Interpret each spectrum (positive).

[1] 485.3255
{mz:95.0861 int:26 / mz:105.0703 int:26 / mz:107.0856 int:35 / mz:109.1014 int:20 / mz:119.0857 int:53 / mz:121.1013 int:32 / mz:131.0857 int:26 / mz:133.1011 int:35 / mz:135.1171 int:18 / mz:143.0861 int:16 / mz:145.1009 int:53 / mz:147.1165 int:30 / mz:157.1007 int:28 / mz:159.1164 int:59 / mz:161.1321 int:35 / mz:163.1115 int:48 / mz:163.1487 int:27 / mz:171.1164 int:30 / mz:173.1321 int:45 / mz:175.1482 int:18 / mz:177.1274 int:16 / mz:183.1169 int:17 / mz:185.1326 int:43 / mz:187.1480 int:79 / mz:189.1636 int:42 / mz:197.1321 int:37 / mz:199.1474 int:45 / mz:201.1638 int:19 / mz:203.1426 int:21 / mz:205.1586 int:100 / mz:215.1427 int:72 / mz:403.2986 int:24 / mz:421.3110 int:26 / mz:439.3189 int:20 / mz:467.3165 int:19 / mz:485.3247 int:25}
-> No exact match. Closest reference: arjunic acid, CC1(C)CCC2(C(=O)O)CCC3(C)C(=CCC4C5(C)CC(O)C(O)C(C)(C)C5CCC43C)C2C1O ([M+H-H2O]+ 471.3469), shifted by +13.9793 (+O -H2). Ion formula C30H45O5+. Treat the relationship as a lead only. Eluted at 6.0 min.
Peaks: 95.0861 C7H11+ | 105.0703 C8H9+ | 107.0856 C8H11+ | 109.1014 C8H13+ | 119.0857 C9H11+ | 121.1013 C9H13+ | 131.0857 C10H11+ | 133.1011 C10H13+ | 135.1171 C10H15+ | 143.0861 C11H11+ | 145.1009 C11H13+ | 147.1165 C11H15+ | 157.1007 C12H13+ | 159.1164 C12H15+ | 161.1321 C12H17+ | 163.1115 C11H15O+ | 163.1487 C12H19+ | 171.1164 C13H15+ | 173.1321 C13H17+ | 175.1482 C13H19+ | 177.1274 C12H17O+ | 185.1326 C14H17+ | 187.1480 C14H19+ | 189.1636 C14H21+ | 201.1638 C15H21+ | 203.1426 C14H19O+ | 205.1586 C14H21O+ | 215.1427 C15H19O+ | 403.2986 C29H39O+ (CH6O4 lost) | 421.3110 C29H41O2+ (CH2O2 + H2O lost) | 467.3165 C30H43O4+ (H2O lost) | 485.3247 C30H45O5+ (precursor)

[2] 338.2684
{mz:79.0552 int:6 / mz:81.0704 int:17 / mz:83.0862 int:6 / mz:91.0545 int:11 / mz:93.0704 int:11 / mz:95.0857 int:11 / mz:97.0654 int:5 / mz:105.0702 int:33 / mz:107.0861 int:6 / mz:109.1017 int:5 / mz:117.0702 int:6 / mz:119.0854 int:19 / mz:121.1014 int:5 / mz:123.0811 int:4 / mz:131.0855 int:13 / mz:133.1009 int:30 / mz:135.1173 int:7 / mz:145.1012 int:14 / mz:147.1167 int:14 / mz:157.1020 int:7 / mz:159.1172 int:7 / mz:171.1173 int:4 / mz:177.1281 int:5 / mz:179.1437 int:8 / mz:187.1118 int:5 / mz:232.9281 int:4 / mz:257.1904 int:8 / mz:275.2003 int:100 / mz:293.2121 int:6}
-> The ion is C20H36NO3+. Eluted at 6.0 min.
Peaks: 79.0552 C6H7+ | 81.0704 C6H9+ | 83.0862 C6H11+ | 91.0545 C7H7+ | 93.0704 C7H9+ | 95.0857 C7H11+ | 97.0654 C6H9O+ | 105.0702 C8H9+ | 107.0861 C8H11+ | 109.1017 C8H13+ | 117.0702 C9H9+ | 119.0854 C9H11+ | 121.1014 C9H13+ | 123.0811 C8H11O+ | 131.0855 C10H11+ | 133.1009 C10H13+ | 135.1173 C10H15+ | 145.1012 C11H13+ | 147.1167 C11H15+ | 157.1020 C12H13+ | 159.1172 C12H15+ | 171.1173 C13H15+ | 177.1281 C12H17O+ | 179.1437 C12H19O+ | 257.1904 C18H25O+ (C2H11NO2 lost) | 275.2003 C18H27O2+ (C2H9NO lost) | 293.2121 C18H29O3+ (C2H7N lost)

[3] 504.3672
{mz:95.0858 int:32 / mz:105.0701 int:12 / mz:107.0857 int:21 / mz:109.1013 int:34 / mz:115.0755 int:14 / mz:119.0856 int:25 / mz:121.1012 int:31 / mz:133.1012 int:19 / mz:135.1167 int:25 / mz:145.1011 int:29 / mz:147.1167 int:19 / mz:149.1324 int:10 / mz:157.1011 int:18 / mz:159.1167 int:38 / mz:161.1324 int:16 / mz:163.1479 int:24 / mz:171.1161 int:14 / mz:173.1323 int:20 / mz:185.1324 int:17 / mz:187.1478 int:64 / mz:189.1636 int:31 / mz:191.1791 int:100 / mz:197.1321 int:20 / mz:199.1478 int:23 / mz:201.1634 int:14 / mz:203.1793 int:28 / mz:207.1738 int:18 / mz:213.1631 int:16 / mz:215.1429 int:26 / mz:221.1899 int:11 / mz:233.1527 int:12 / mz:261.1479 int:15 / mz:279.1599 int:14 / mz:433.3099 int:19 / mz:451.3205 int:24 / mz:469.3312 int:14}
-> The ion is C30H50NO5+. Class: Prenol lipids. Eluted at 6.1 min.
Peaks: 95.0858 C7H11+ | 105.0701 C8H9+ | 107.0857 C8H11+ | 109.1013 C8H13+ | 115.0755 C6H11O2+ | 119.0856 C9H11+ | 121.1012 C9H13+ | 133.1012 C10H13+ | 135.1167 C10H15+ | 145.1011 C11H13+ | 147.1167 C11H15+ | 149.1324 C11H17+ | 157.1011 C12H13+ | 159.1167 C12H15+ | 161.1324 C12H17+ | 163.1479 C12H19+ | 171.1161 C13H15+ | 173.1323 C13H17+ | 185.1324 C14H17+ | 187.1478 C14H19+ | 189.1636 C14H21+ | 191.1791 C14H23+ | 197.1321 C15H17+ | 199.1478 C15H19+ | 201.1634 C15H21+ | 203.1793 C15H23+ | 207.1738 C14H23O+ | 213.1631 C16H21+ | 215.1429 C15H19O+ | 221.1899 C15H25O+ | 261.1479 C16H21O3+ | 279.1599 C16H23O4+ | 433.3099 C30H41O2+ (H9NO3 lost) | 451.3205 C30H43O3+ (2 H2O + NH3 lost) | 469.3312 C30H45O4+ (H2O + NH3 lost)

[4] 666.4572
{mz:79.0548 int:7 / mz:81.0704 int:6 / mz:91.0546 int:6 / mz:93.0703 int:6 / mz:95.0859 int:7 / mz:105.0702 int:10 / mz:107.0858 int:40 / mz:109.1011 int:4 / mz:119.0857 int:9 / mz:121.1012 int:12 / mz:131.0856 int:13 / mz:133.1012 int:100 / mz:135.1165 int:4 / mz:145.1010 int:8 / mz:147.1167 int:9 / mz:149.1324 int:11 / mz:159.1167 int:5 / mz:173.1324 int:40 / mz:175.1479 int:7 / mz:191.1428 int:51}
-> C37H64NO9+; most likely C37H60O9 as [M+NH4]+. No structure assigned. Eluted at 6.8 min.
Peaks: 79.0548 C6H7+ | 81.0704 C6H9+ | 91.0546 C7H7+ | 93.0703 C7H9+ | 95.0859 C7H11+ | 105.0702 C8H9+ | 107.0858 C8H11+ | 109.1011 C8H13+ | 119.0857 C9H11+ | 121.1012 C9H13+ | 131.0856 C10H11+ | 133.1012 C10H13+ | 135.1165 C10H15+ | 145.1010 C11H13+ | 147.1167 C11H15+ | 149.1324 C11H17+ | 159.1167 C12H15+ | 173.1324 C13H17+ | 175.1479 C13H19+ | 191.1428 C13H19O+

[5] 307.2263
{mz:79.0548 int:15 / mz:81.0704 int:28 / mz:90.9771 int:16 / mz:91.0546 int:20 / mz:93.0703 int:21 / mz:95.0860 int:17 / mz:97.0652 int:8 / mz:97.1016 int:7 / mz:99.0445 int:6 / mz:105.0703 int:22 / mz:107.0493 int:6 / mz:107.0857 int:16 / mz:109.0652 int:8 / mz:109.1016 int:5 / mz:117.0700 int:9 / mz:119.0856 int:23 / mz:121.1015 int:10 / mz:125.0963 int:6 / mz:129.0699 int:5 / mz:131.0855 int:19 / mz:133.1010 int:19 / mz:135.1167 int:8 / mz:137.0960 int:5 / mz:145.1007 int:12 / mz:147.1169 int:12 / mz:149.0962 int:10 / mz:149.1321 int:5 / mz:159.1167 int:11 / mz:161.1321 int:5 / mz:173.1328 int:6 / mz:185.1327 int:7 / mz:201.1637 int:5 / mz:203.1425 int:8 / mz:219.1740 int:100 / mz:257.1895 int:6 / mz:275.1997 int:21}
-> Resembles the [M+H]+ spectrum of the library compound (C=CC(C)(O)CCC1=C(C)CC(=O)C2C(C)(C)CCCC12C, m/z 305.2475); the precursor differs by +O -CH2. That gives C19H30O3 ([M+H]+). The formula is firmer than the structure. Eluted at 7.4 min.
Peaks: 79.0548 C6H7+ | 81.0704 C6H9+ | 91.0546 C7H7+ | 93.0703 C7H9+ | 95.0860 C7H11+ | 97.0652 C6H9O+ | 105.0703 C8H9+ | 107.0493 C7H7O+ | 107.0857 C8H11+ | 109.0652 C7H9O+ | 109.1016 C8H13+ | 117.0700 C9H9+ | 119.0856 C9H11+ | 121.1015 C9H13+ | 125.0963 C8H13O+ | 129.0699 C10H9+ | 131.0855 C10H11+ | 133.1010 C10H13+ | 135.1167 C10H15+ | 137.0960 C9H13O+ | 145.1007 C11H13+ | 147.1169 C11H15+ | 149.0962 C10H13O+ | 149.1321 C11H17+ | 159.1167 C12H15+ | 161.1321 C12H17+ | 173.1328 C13H17+ | 201.1637 C15H21+ | 203.1425 C14H19O+ | 219.1740 C15H23O+ (C4H8O2 lost)

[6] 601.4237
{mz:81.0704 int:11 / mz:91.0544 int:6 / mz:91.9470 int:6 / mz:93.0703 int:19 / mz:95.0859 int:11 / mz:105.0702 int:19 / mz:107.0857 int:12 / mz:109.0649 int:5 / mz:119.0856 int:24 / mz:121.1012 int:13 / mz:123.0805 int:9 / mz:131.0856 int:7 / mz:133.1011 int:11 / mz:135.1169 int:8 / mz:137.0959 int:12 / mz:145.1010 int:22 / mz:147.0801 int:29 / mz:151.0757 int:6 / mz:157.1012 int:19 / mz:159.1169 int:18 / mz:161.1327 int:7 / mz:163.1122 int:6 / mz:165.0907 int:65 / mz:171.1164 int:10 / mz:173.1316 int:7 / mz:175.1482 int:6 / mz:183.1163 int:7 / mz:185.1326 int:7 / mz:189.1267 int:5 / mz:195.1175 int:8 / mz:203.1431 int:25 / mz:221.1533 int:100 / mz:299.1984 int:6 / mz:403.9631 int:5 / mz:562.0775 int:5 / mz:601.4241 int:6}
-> The ion is C40H57O4+. Class: Prenol lipids. Eluted at 9.6 min.
Peaks: 81.0704 C6H9+ | 91.0544 C7H7+ | 93.0703 C7H9+ | 95.0859 C7H11+ | 105.0702 C8H9+ | 107.0857 C8H11+ | 109.0649 C7H9O+ | 119.0856 C9H11+ | 121.1012 C9H13+ | 123.0805 C8H11O+ | 131.0856 C10H11+ | 133.1011 C10H13+ | 135.1169 C10H15+ | 137.0959 C9H13O+ | 145.1010 C11H13+ | 147.0801 C10H11O+ | 151.0757 C9H11O2+ | 157.1012 C12H13+ | 159.1169 C12H15+ | 161.1327 C12H17+ | 163.1122 C11H15O+ | 165.0907 C10H13O2+ | 171.1164 C13H15+ | 175.1482 C13H19+ | 183.1163 C14H15+ | 185.1326 C14H17+ | 189.1267 C13H17O+ | 195.1175 C15H15+ | 203.1431 C14H19O+ | 221.1533 C14H21O2+ | 601.4241 C40H57O4+ (precursor)

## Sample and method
Organism: Stachytarpheta cayennensis
Acquired on: Q Exactive
Preparation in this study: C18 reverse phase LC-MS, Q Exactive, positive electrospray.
Run details: latitude and longitude as deposited: 21.59 N, 157.96 W; method: C18 reverse phase, positive mode, Q Exactive; extract: methanol-water (4:1); material: plant
Title: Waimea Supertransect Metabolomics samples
